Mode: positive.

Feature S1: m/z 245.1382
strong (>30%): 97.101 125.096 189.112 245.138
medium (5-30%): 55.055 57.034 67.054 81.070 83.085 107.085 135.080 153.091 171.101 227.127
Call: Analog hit: Diethyl 2-methyl-3-oxosuccinate | CCOC(=O)C(=O)C(C)C(=O)OCC | [M+H]+ | delta +42.0470 | +C3H6. (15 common, 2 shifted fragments) Ion C12H21O5+, neutral C12H20O5. The link is tentative. Eluted at 193 s.
Assigned peaks: 55.055: C4H7+ (loss of C8H14O5); 57.034: C3H5O+ (loss of C9H16O4); 67.054: C5H7+ (loss of C7H14O5); 81.070: C6H9+ (loss of C6H12O5); 83.085: C6H11+ (loss of C6H10O5); 97.101: C7H13+ (loss of C5H8O5); 107.085: C8H11+ (loss of C4H10O5); 125.096: C8H13O+ (loss of C4H8O4); 135.080: C9H11O+ (loss of C3H10O4); 153.091: C9H13O2+ (loss of C3H8O3); 171.101: C9H15O3+ (loss of C3H6O2); 189.112: C9H17O4+ (loss of C3H4O); 245.138: precursor

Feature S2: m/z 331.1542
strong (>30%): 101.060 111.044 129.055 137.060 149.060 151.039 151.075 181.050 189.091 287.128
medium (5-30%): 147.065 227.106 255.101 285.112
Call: The ion is C19H23O5+. (p = 1.00). Eluted at 193 s.
Assigned peaks: 101.060: C5H9O2+; 111.044: C6H7O2+; 129.055: C6H9O3+; 137.060: C8H9O2+ (loss of C11H14O3); 147.065: C6H11O4+ (loss of C13H12O); 149.060: C9H9O2+ (loss of C10H14O3); 151.039: C8H7O3+ (loss of C11H16O2); 151.075: C9H11O2+ (loss of C10H12O3); 181.050: C9H9O4+ (loss of C10H14O); 189.091: C12H13O2+ (loss of C7H10O3); 227.106: C15H15O2+ (loss of C4H8O3); 255.101: C16H15O3+ (loss of C3H8O2); 285.112: C17H17O4+ (loss of C2H6O); 287.128: C17H19O4+ (loss of C2H4O)

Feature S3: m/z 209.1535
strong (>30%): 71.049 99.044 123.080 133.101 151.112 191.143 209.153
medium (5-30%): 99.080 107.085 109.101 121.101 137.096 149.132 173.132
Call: The ion is C13H21O2+. (p = 1.00). Eluted at 193 s.
Assigned peaks: 71.049: C4H7O+ (loss of C9H14O); 99.044: C5H7O2+ (loss of C8H14); 99.080: C6H11O+ (loss of C7H10O); 107.085: C8H11+ (loss of C5H10O2); 109.101: C8H13+ (loss of C5H8O2); 121.101: C9H13+ (loss of C4H8O2); 123.080: C8H11O+ (loss of C5H10O); 133.101: C10H13+ (loss of C3H8O2); 137.096: C9H13O+ (loss of C4H8O); 149.132: C11H17+ (loss of C2H4O2); 151.112: C10H15O+ (loss of C3H6O); 173.132: C13H17+ (loss of 2 H2O); 191.143: C13H19O+ (loss of H2O); 209.153: precursor

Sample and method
Source given for the study: built environment
MS platform: Q Exactive
Preparation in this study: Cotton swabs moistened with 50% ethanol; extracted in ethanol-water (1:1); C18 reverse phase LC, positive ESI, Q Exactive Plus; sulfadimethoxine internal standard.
Extract: 50% ethanol
Material: metal surface swab
Method: C18 positive ESI Q Exactive Plus
Surface location: garbage_can
Setting: office building
Study: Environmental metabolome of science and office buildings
Keywords: built environment
MassIVE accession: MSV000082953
